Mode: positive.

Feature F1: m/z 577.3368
> (59.0499, 30) C3H7O+
> (67.0549, 25) C5H7+
> (69.0342, 100) C4H5O+
> (71.0498, 7) C4H7O+
> (85.0653, 7) C5H9O+
> (87.0445, 15) C4H7O2+
> (95.0495, 45) C6H7O+
> (105.0701, 5) C8H9+
> (113.0599, 55) C6H9O2+
> (127.0751, 8) C7H11O2+
> (145.0858, 24) C7H13O3+ (piece *C1CC(OC)C(O)C(C)O1)
> (337.2155, 19) C23H29O2+
> (355.2259, 23) C23H31O3+
> (373.2371, 25) C23H33O4+
[M+H]+, C32H48O9, C1(C)OC(OC2CCC3(C)C(CCC4C3CCC3(C)C(C5=CC(=O)OC5)C(OC(C)=O)CC43O)C2)CC(OC)C1O, Oleandrin [level 2]. Belongs to Steroids and steroid derivatives. CE 27.5.

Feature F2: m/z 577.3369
> (57.0706, 11) C4H9+
> (59.0499, 9) C3H7O+
> (67.0549, 37) C5H7+
> (69.0341, 63) C4H5O+
> (71.0497, 38) C4H7O+
> (85.0653, 52) C5H9O+
> (95.0494, 20) C6H7O+
> (105.0702, 9) C8H9+
> (113.0599, 100) C6H9O2+
> (145.0858, 29) C7H13O3+ (piece *C1CC(OC)C(O)C(C)O1)
> (337.2151, 22)
> (355.2257, 25)
> (373.2365, 16) C23H33O4+
> (499.3049, 9)
Level 2: Oleandrin | C32H48O9 | [M+H]+ | C1CC(OC2CC(OC)C(O)C(C)O2)CC2CCC3C(CCC4(C)C(C5=CC(=O)OC5)C(OC(C)=O)CC34O)C12C. Class: Lipids and lipid-like molecules > Steroids and steroid derivatives. CE 27.5.

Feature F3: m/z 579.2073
> (79.0547, 12) C6H7+
> (85.0289, 12) C4H5O2+
> (95.0494, 8) C6H7O+
> (107.0494, 24) C7H7O+
> (145.0648, 8) C10H9O+
> (167.0700, 100) C9H11O3+
> (173.0595, 11) C11H9O2+
> (179.0701, 18) C10H11O3+
> (181.0492, 81) C9H9O4+
> (195.0649, 8) C10H11O4+
> (387.1441, 9) C21H23O7+
> (399.1424, 13)
> (417.1532, 12)
> (579.2057, 19) precursor
Ion formula C28H35O13+; adduct and structure open. Class: Lignan glycosides. CE 27.5.

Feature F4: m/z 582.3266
> (57.0343, 3)
> (57.0707, 6) C4H9+
> (59.0499, 12) C3H7O+
> (67.0549, 28) C5H7+
> (69.0341, 13) C4H5O+
> (71.0497, 20) C4H7O+
> (85.0653, 26) C5H9O+
> (87.0444, 6) C4H7O2+
> (95.0495, 35) C6H7O+
> (113.0599, 100) C6H9O2+
> (145.0858, 30) C7H13O3+
> (385.2012, 7)
> (403.2106, 11) C23H31O6+
> (421.2236, 4)
Ion C30H48NO10+, likely [M+NH4]+ of C30H44O10; structure open. CE 27.5.

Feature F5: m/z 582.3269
> (57.0343, 4)
> (57.0707, 7) C4H9+
> (59.0499, 15) C3H7O+
> (67.0549, 29) C5H7+
> (69.0342, 15) C4H5O+
> (71.0498, 22) C4H7O+
> (85.0653, 26) C5H9O+
> (87.0444, 8) C4H7O2+
> (95.0495, 37) C6H7O+
> (113.0599, 100) C6H9O2+
> (145.0858, 28) C7H13O3+
> (385.2008, 7)
> (403.2104, 9) C23H31O6+
> (421.2201, 4)
Ion C30H48NO10+, likely [M+NH4]+ of C30H44O10; structure open. CE 27.5.

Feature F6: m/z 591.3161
> (59.0499, 13) C3H7O+
> (67.0549, 44) C5H7+
> (69.0342, 17) C4H5O+
> (71.0498, 27) C4H7O+
> (85.0653, 32) C5H9O+
> (95.0495, 44) C6H7O+
> (105.0700, 8) C8H9+
> (113.0599, 100) C6H9O2+
> (145.0859, 17) C7H13O3+
> (169.1009, 8) C13H13+
> (333.1843, 12)
> (351.1949, 29) C23H27O3+
> (369.2054, 39) C23H29O4+
> (387.2158, 21) C23H31O5+
Ion C32H47O10+, likely [M+H]+ of C32H46O10; structure open. Class: Steroids and steroid derivatives. CE 27.5.

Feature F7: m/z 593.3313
> (67.0549, 35) C5H7+
> (69.0341, 20) C4H5O+
> (71.0498, 25) C4H7O+
> (85.0653, 31) C5H9O+
> (95.0495, 42) C6H7O+
> (107.0858, 9) C8H11+
> (113.0599, 100) C6H9O2+
> (145.0858, 14) C7H13O3+
> (145.1007, 9) C11H13+
> (227.1779, 10)
> (335.1987, 9)
> (353.2107, 32) C23H29O3+
> (371.2198, 15)
> (389.2299, 9)
Ion C32H49O10+, likely [M+H]+ of C32H48O10; structure open. Class: Steroids and steroid derivatives. CE 27.5.

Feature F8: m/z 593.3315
> (59.0499, 58) C3H7O+
> (67.0549, 42) C5H7+
> (69.0341, 100) C4H5O+
> (71.0497, 15) C4H7O+
> (85.0652, 13) C5H9O+
> (87.0444, 23) C4H7O2+
> (95.0494, 65) C6H7O+
> (113.0598, 99) C6H9O2+
> (127.0752, 14) C7H11O2+
> (145.0857, 60) C7H13O3+
> (227.1788, 9) C17H23+
> (335.1997, 9)
> (353.2101, 29)
> (371.2214, 14) C23H31O4+
Ion C32H49O10+, likely [M+H]+ of C32H48O10; structure open. Class: Steroids and steroid derivatives. CE 27.5.

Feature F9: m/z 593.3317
> (59.0499, 10) C3H7O+
> (67.0550, 32) C5H7+
> (69.0342, 12) C4H5O+
> (71.0498, 30) C4H7O+
> (85.0653, 35) C5H9O+
> (95.0495, 28) C6H7O+
> (113.0599, 76) C6H9O2+
> (143.0854, 12) C11H11+
> (145.0861, 8) C7H13O3+
> (353.2108, 11) C23H29O3+
> (371.2213, 8) C23H31O4+
> (469.2946, 8) C29H41O5+
> (497.2890, 100) C30H41O6+ loss of C2H8O4
> (515.3000, 9) C30H43O7+ loss of C2H6O3
Ion C32H49O10+, likely [M+H]+ of C32H48O10; structure open. Class: Steroids and steroid derivatives. CE 27.5.

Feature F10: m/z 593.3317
> (57.0707, 10) C4H9+
> (59.0499, 20) C3H7O+
> (67.0549, 45) C5H7+
> (69.0342, 55) C4H5O+
> (71.0498, 36) C4H7O+
> (85.0653, 51) C5H9O+
> (87.0445, 8) C4H7O2+
> (95.0495, 34) C6H7O+
> (113.0599, 100) C6H9O2+
> (145.0857, 34) C7H13O3+
> (227.1792, 9) C17H23+
> (335.2001, 7)
> (353.2105, 26) C23H29O3+
> (371.2209, 11) C23H31O4+
Ion C32H49O10+, likely [M+H]+ of C32H48O10; structure open. Class: Steroids and steroid derivatives. CE 27.5.

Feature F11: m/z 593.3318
> (59.0499, 11) C3H7O+
> (67.0549, 38) C5H7+
> (69.0342, 14) C4H5O+
> (71.0498, 26) C4H7O+
> (85.0653, 34) C5H9O+
> (95.0495, 37) C6H7O+
> (109.1014, 9) C8H13+
> (113.0599, 100) C6H9O2+
> (143.0855, 11) C11H11+
> (145.0858, 18) C7H13O3+
> (239.1061, 11) C16H15O2+
> (335.2000, 19)
> (353.2105, 58) C23H29O3+
> (371.2208, 15) C23H31O4+
Ion C32H49O10+, likely [M+H]+ of C32H48O10; structure open. Class: Steroids and steroid derivatives. CE 27.5.

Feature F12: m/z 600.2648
> (85.0289, 4) C4H5O2+
> (129.0698, 8) C10H9+
> (131.0855, 10) C10H11+
> (144.0568, 5)
> (157.0647, 5) C11H9O+
> (159.0803, 18) C11H11O+
> (161.0960, 4) C11H13O+
> (167.0701, 5) C9H11O3+
> (171.0799, 5) C12H11O+
> (187.0751, 13) C12H11O2+
> (189.0904, 6) C12H13O2+
> (204.0778, 9)
> (231.1009, 5) C14H15O3+
> (249.1117, 100) C14H17O4+
Ion C28H42NO13+, likely [M+NH4]+ of C28H38O13; structure open. Class: Lignan glycosides. CE 27.5.
Candidates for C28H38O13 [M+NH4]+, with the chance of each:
  Lyoniresinol 9'-glucoside, COc1cc(C2c3c(cc(OC)c(O)c3OC)CC(CO)C2COC2OC(CO)C(O)C(O)C2O)cc(OC)c1O: 0.26
  Lyoniresinol 9-glucoside, COc1cc(C2c3c(cc(OC)c(O)c3OC)CC(COC3OC(CO)C(O)C(O)C3O)C2CO)cc(OC)c1O: 0.07
  something else: 0.67

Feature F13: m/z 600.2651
> (85.0287, 4) C4H5O2+
> (129.0697, 7) C10H9+
> (131.0855, 9) C10H11+
> (145.0283, 7) C9H5O2+
> (157.0648, 4) C11H9O+
> (159.0803, 16) C11H11O+
> (167.0700, 7) C9H11O3+
> (177.0543, 13) C10H9O3+
> (187.0749, 11) C12H11O2+
> (189.0911, 5) C12H13O2+
> (204.0779, 8)
> (231.1013, 5) C14H15O3+
> (249.1117, 100) C14H17O4+
> (267.1227, 5) C14H19O5+
Ion C28H42NO13+, likely [M+NH4]+ of C28H38O13; structure open. Class: Lignan glycosides. CE 27.5.
Candidates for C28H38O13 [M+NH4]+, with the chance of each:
  Lyoniresinol 9'-glucoside, COc1cc(C2c3c(cc(OC)c(O)c3OC)CC(CO)C2COC2OC(CO)C(O)C(O)C2O)cc(OC)c1O: 0.26
  Lyoniresinol 9-glucoside, COc1cc(C2c3c(cc(OC)c(O)c3OC)CC(COC3OC(CO)C(O)C(O)C3O)C2CO)cc(OC)c1O: 0.07
  something else: 0.67

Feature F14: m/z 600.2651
> (129.0697, 8) C10H9+
> (131.0853, 10) C10H11+
> (144.0567, 4)
> (157.0645, 5) C11H9O+
> (159.0801, 16) C11H11O+
> (161.0957, 4) C11H13O+
> (170.0722, 3)
> (171.0799, 4)
> (187.0749, 12) C12H11O2+
> (189.0905, 5) C12H13O2+
> (204.0777, 8)
> (219.1012, 3)
> (231.1010, 5) C14H15O3+
> (249.1115, 100) C14H17O4+
Ion C28H42NO13+, likely [M+NH4]+ of C28H38O13; structure open. Class: Lignan glycosides. CE 27.5.
Candidates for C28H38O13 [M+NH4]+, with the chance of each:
  Lyoniresinol 9'-glucoside, COc1cc(C2c3c(cc(OC)c(O)c3OC)CC(CO)C2COC2OC(CO)C(O)C(O)C2O)cc(OC)c1O: 0.26
  Lyoniresinol 9-glucoside, COc1cc(C2c3c(cc(OC)c(O)c3OC)CC(COC3OC(CO)C(O)C(O)C3O)C2CO)cc(OC)c1O: 0.07
  something else: 0.67

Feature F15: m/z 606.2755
> (55.0551, 2)
> (57.0707, 3)
> (69.0342, 3)
> (73.0653, 2)
> (85.0289, 3)
> (87.0445, 2)
> (97.0287, 2)
> (115.0393, 2)
> (121.0282, 2)
> (149.0232, 100) C8H5O3+
> (167.0339, 2)
> (205.0858, 10) C12H13O3+
> (277.1429, 11) C16H21O4+
> (295.1524, 1)
Ion C27H44NO14+, likely [M+NH4]+ of C27H40O14; structure open. CE 27.5.

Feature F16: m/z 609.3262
> (57.0343, 29) C3H5O+
> (69.0341, 100) C4H5O+
> (81.0703, 29) C6H9+
> (85.0288, 80) C4H5O2+
> (87.0445, 58) C4H7O2+
> (95.0858, 24) C7H11+
> (97.0286, 58) C5H5O2+
> (115.0390, 42) C5H7O3+
> (133.0493, 29) C5H9O4+
> (161.1323, 34) C12H17+
> (173.0957, 33) C12H13O+
> (297.2204, 93)
> (315.2310, 91) C21H31O2+
> (477.2834, 80)
Ion C32H49O11+, likely [M+H]+ of C32H48O11; structure open. Class: Steroids and steroid derivatives. CE 27.5.

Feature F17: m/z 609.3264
> (57.0343, 19) C3H5O+
> (69.0341, 58) C4H5O+
> (81.0704, 22) C6H9+
> (85.0288, 50) C4H5O2+
> (87.0444, 27) C4H7O2+
> (97.0286, 34) C5H5O2+
> (105.0701, 21) C8H9+
> (115.0390, 19) C5H7O3+
> (135.1166, 21) C10H15+
> (161.1322, 38) C12H17+
> (173.0957, 33) C12H13O+
> (297.2205, 59) C21H29O+
> (315.2310, 80) C21H31O2+
> (477.2836, 100) C27H41O7+
Ion C32H49O11+, likely [M+H]+ of C32H48O11; structure open. Class: Steroids and steroid derivatives. CE 27.5.

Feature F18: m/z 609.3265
> (69.0342, 25) C4H5O+
> (85.0289, 33) C4H5O2+
> (93.0703, 15) C7H9+
> (95.0859, 23) C7H11+
> (97.0288, 20) C5H5O2+
> (97.0651, 35) C6H9O+
> (109.0651, 35) C7H9O+
> (119.0857, 15) C9H11+
> (121.1013, 19) C9H13+
> (123.0805, 31) C8H11O+
> (173.1324, 23) C13H17+
> (279.2103, 21) C21H27+
> (297.2208, 70) C21H29O+
> (315.2314, 100) C21H31O2+
Ion C32H49O11+, likely [M+H]+ of C32H48O11; structure open. Class: Steroids and steroid derivatives. CE 27.5.

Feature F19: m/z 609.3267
> (81.0704, 12) C6H9+
> (85.0289, 28) C4H5O2+
> (87.0445, 100) C4H7O2+
> (93.0703, 9) C7H9+
> (95.0858, 9) C7H11+
> (105.0701, 10) C8H9+
> (125.0596, 14) C7H9O2+
> (145.1009, 10) C11H13+
> (157.1010, 8) C12H13+
> (165.0546, 10) C9H9O3+
> (227.1791, 16) C17H23+
> (335.1998, 18)
> (353.2105, 60) C23H29O3+
> (371.2210, 26) C23H31O4+
Ion C32H49O11+, likely [M+H]+ of C32H48O11; structure open. Class: Steroids and steroid derivatives. CE 27.5.
Candidates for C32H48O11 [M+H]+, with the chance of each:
  COC1C(O)C(C)OC(OC2CC3CCC4C(C(O)CC5(C)C(C6=CC(=O)OC6)CCC45O)C3(C)C(OC(C)=O)C2)C1O (in silico): 0.05
  COC1C(O)C(C)OC(OC2CCC3(C)C4CCC5(C)C(C6=CC(=O)OC6)C(OC(C)=O)CC5(O)C4CCC3(O)C2)C1O (in silico): 0.05
  something else: 0.90

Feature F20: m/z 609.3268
> (59.0499, 9) C3H7O+
> (69.0342, 9) C4H5O+
> (81.0703, 9) C6H9+
> (85.0289, 31) C4H5O2+
> (85.0654, 13) C5H9O+
> (87.0445, 100) C4H7O2+
> (105.0700, 12) C8H9+
> (107.0856, 11) C8H11+
> (143.0853, 17) C11H11+
> (187.0756, 11) C12H11O2+
> (335.1996, 10)
> (353.2111, 12) C23H29O3+
> (371.2206, 9)
> (513.2838, 95) C30H41O7+ loss of C2H8O4
Ion C32H49O11+, likely [M+H]+ of C32H48O11; structure open. Class: Steroids and steroid derivatives. CE 27.5.

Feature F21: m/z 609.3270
> (85.0288, 36) C4H5O2+
> (85.0652, 14) C5H9O+
> (87.0445, 100) C4H7O2+
> (91.0546, 11) C7H7+
> (95.0857, 9) C7H11+
> (105.0701, 13) C8H9+
> (107.0857, 11) C8H11+
> (119.0854, 10) C9H11+
> (128.0621, 9)
> (143.0855, 16) C11H11+
> (187.0749, 9) C12H11O2+
> (335.1989, 10)
> (353.2104, 14) C23H29O3+
> (513.2838, 85) C30H41O7+ loss of C2H8O4
Ion C32H49O11+, likely [M+H]+ of C32H48O11; structure open. Class: Steroids and steroid derivatives. CE 27.5.

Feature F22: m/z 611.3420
> (69.0341, 29) C4H5O+
> (81.0704, 18) C6H9+
> (85.0289, 48) C4H5O2+
> (95.0858, 20) C7H11+
> (97.0287, 25) C5H5O2+
> (97.0651, 100) C6H9O+
> (107.0857, 15) C8H11+
> (109.0650, 80) C7H9O+
> (121.1012, 14) C9H13+
> (123.0804, 16) C8H11O+
> (281.2257, 28) C21H29+
> (299.2363, 73) C21H31O+
> (317.2468, 81) C21H33O2+
> (479.2993, 86) C27H43O7+
Ion C32H51O11+, likely [M+H]+ of C32H50O11; structure open. Class: Steroids and steroid derivatives. CE 27.5.
Candidates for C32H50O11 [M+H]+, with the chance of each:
  CC(=O)C1=CCC2C3CCC4CC(OC5OC(COC6OCC(O)(CO)C6O)C(O)C(O)C5O)CCC4(C)C3CCC12C (in silico): 0.17
  something else: 0.83

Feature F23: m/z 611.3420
> (69.0341, 43) C4H5O+
> (81.0704, 17) C6H9+
> (85.0289, 63) C4H5O2+
> (87.0445, 20) C4H7O2+
> (95.0858, 18) C7H11+
> (97.0287, 33) C5H5O2+
> (97.0651, 100) C6H9O+
> (107.0857, 15) C8H11+
> (109.0650, 83) C7H9O+
> (115.0391, 15) C5H7O3+
> (281.2255, 20)
> (299.2364, 70) C21H31O+
> (317.2468, 70) C21H33O2+
> (479.2994, 52) C27H43O7+
Ion C32H51O11+, likely [M+H]+ of C32H50O11; structure open. Class: Steroids and steroid derivatives. CE 27.5.
Candidates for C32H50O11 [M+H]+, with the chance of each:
  CC(=O)C1=CCC2C3CCC4CC(OC5OC(COC6OCC(O)(CO)C6O)C(O)C(O)C5O)CCC4(C)C3CCC12C (in silico): 0.17
  something else: 0.83

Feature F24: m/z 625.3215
> (69.0341, 20) C4H5O+
> (81.0704, 16) C6H9+
> (85.0289, 15) C4H5O2+
> (87.0445, 14) C4H7O2+
> (95.0858, 18) C7H11+
> (97.0286, 15) C5H5O2+
> (105.0701, 15) C8H9+
> (109.0650, 22) C7H9O+
> (119.0855, 24) C9H11+
> (133.1010, 24) C10H13+
> (171.1165, 36) C13H15+
> (295.2049, 39) C21H27O+
> (313.2154, 100) C21H29O2+
> (331.2260, 73) C21H31O3+
Ion formula C32H49O12+; adduct and structure open. Class: Steroids and steroid derivatives. CE 27.5.

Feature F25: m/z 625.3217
> (69.0342, 23) C4H5O+
> (85.0289, 30) C4H5O2+
> (97.0287, 18) C5H5O2+
> (133.1010, 22) C10H13+
> (159.1166, 13) C12H15+
> (173.0959, 14) C12H13O+
> (211.1478, 30) C16H19+
> (237.1633, 21) C18H21+
> (255.1735, 13)
> (269.1893, 39) C19H25O+
> (295.2050, 44) C21H27O+
> (313.2155, 36) C21H29O2+
> (331.2261, 100) C21H31O3+
> (493.2793, 15) C27H41O8+
Ion C32H49O12+, likely [M+H]+ of C32H48O12; structure open. Class: Steroids and steroid derivatives. CE 27.5.

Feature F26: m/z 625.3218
> (57.0343, 18) C3H5O+
> (69.0342, 55) C4H5O+
> (85.0289, 57) C4H5O2+
> (87.0445, 25) C4H7O2+
> (97.0287, 34) C5H5O2+
> (115.0391, 17) C5H7O3+
> (131.0854, 13) C10H11+
> (133.0494, 14) C5H9O4+
> (133.1011, 15) C10H13+
> (159.1166, 17) C12H15+
> (295.2047, 13)
> (313.2155, 35) C21H29O2+
> (331.2261, 100) C21H31O3+
> (493.2788, 63) C27H41O8+
Ion C32H49O12+, likely [M+H]+ of C32H48O12; structure open. Class: Steroids and steroid derivatives. CE 27.5.

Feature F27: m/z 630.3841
> (57.0343, 33) C3H5O+
> (69.0342, 100) C4H5O+
> (81.0704, 19) C6H9+
> (85.0289, 97) C4H5O2+
> (87.0445, 61) C4H7O2+
> (95.0859, 16) C7H11+
> (97.0287, 83) C5H5O2+
> (115.0391, 68) C5H7O3+
> (133.0494, 56) C5H9O4+
> (135.1167, 16) C10H15+
> (145.0496, 14) C6H9O4+
> (283.2415, 49) C21H31+
> (301.2521, 73) C21H33O+
> (319.2625, 23) C21H35O2+
Ion C32H56NO11+, likely [M+NH4]+ of C32H52O11; structure open. Class: Steroids and steroid derivatives. CE 27.5.
Candidates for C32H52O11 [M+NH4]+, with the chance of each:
  CC(O)C1CCC2C3CC=C4CC(OC5OC(COC6OCC(O)(CO)C6O)C(O)C(O)C5O)CCC4(C)C3CCC12C (in silico): 0.18
  something else: 0.82

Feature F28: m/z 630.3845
> (69.0342, 54) C4H5O+
> (81.0704, 31) C6H9+
> (85.0289, 42) C4H5O2+
> (87.0444, 33) C4H7O2+
> (95.0859, 24) C7H11+
> (97.0287, 44) C5H5O2+
> (115.0391, 41) C5H7O3+
> (133.0493, 39) C5H9O4+
> (147.1167, 30) C11H15+
> (159.1167, 33) C12H15+
> (161.1323, 29) C12H17+
> (187.1478, 46) C14H19+
> (283.2414, 100) C21H31+
> (301.2521, 46) C21H33O+
Ion C32H56NO11+, likely [M+NH4]+ of C32H52O11; structure open. Class: Steroids and steroid derivatives. CE 27.5.
Candidates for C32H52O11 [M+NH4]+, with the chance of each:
  CC(O)C1CCC2C3CC=C4CC(OC5OC(COC6OCC(O)(CO)C6O)C(O)C(O)C5O)CCC4(C)C3CCC12C (in silico): 0.18
  something else: 0.82

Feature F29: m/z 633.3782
> (81.0703, 13) C6H9+
> (91.0545, 11) C7H7+
> (93.0702, 21) C7H9+
> (95.0858, 26) C7H11+
> (105.0701, 16) C8H9+
> (107.0857, 24) C8H11+
> (119.0856, 21) C9H11+
> (121.1012, 13) C9H13+
> (133.1011, 13) C10H13+
> (135.1166, 14) C10H15+
> (145.1010, 11) C11H13+
> (423.3249, 24) C29H43O2+
> (451.3189, 10)
> (469.3302, 100) C30H45O4+
Ion C39H53O7+, likely [M+H]+ of C39H52O7; structure open. Class: Prenol lipids. CE 27.5.

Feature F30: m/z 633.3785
> (81.0703, 19) C6H9+
> (93.0701, 24) C7H9+
> (95.0858, 25) C7H11+
> (105.0701, 20) C8H9+
> (107.0857, 34) C8H11+
> (119.0855, 30) C9H11+
> (121.1012, 26) C9H13+
> (133.1010, 21) C10H13+
> (135.1167, 20) C10H15+
> (147.0440, 21) C9H7O2+
> (161.1322, 19) C12H17+
> (269.1896, 20) C19H25O+
> (423.3249, 41) C29H43O2+
> (469.3300, 100) C30H45O4+
Ion C39H53O7+, likely [M+H]+ of C39H52O7; structure open. Class: Prenol lipids. CE 27.5.

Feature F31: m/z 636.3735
> (59.0611, 19)
> (60.0563, 10)
> (60.0815, 9)
> (67.0549, 30) C5H7+
> (69.0341, 14) C4H5O+
> (71.0497, 21) C4H7O+
> (85.0652, 25) C5H9O+
> (95.0495, 34) C6H7O+
> (113.0598, 100) C6H9O2+
> (145.0858, 19) C7H13O3+
> (337.2152, 26)
> (355.2260, 29) C23H31O3+
> (373.2364, 48) C23H33O4+
> (619.4742, 11)
Ion C34H54NO10+, likely [M+NH4]+ of C34H50O10; structure open. Class: Steroids and steroid derivatives. CE 27.5.
Candidates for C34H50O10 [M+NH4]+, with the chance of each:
  COC1CC(OC2CCC3(C)C(CCC4C3CCC3(C)C(C5=CC(=O)OC5)C(OC(C)=O)CC43O)C2)OC(C)C1OC(C)=O: 0.13
  COC1CC(OC2CCC3(C)C(CCC4C3CCC3(C)C(C5=CC(=O)OC5)C(OC(C)=O)CC43OC(C)=O)C2)OC(C)C1O (in silico): 0.03
  something else: 0.84

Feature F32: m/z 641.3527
> (69.0341, 27) C4H5O+
> (81.0703, 36) C6H9+
> (85.0288, 72) C4H5O2+
> (95.0857, 33) C7H11+
> (97.0287, 29) C5H5O2+
> (97.0650, 100) C6H9O+
> (107.0857, 23) C8H11+
> (109.0649, 79) C7H9O+
> (109.1013, 25) C8H13+
> (121.1012, 19) C9H13+
> (281.2258, 31) C21H29+
> (299.2362, 80) C21H31O+
> (317.2467, 97) C21H33O2+
> (479.2990, 68)
Ion C33H53O12+, likely [M+H]+ of C33H52O12; structure open. Class: Steroids and steroid derivatives. CE 27.5.

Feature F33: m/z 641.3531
> (69.0341, 21) C4H5O+
> (81.0704, 17) C6H9+
> (85.0289, 100) C4H5O2+
> (93.0702, 15) C7H9+
> (95.0858, 16) C7H11+
> (97.0287, 24) C5H5O2+
> (107.0858, 20) C8H11+
> (127.0389, 19) C6H7O3+
> (145.0493, 19) C6H9O4+
> (145.1011, 15) C11H13+
> (149.1323, 15) C11H17+
> (281.2257, 36) C21H29+
> (299.2362, 55) C21H31O+
> (317.2470, 35) C21H33O2+
Ion formula C33H53O12+; adduct and structure open. Class: Steroids and steroid derivatives. CE 27.5.

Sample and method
Species named by the depositors: Crataegus pinnatifida
Acquired on: Q Exactive
Project: Reference metabolome of Crataegus pinnatifida, several tissues, redundant spectra removed
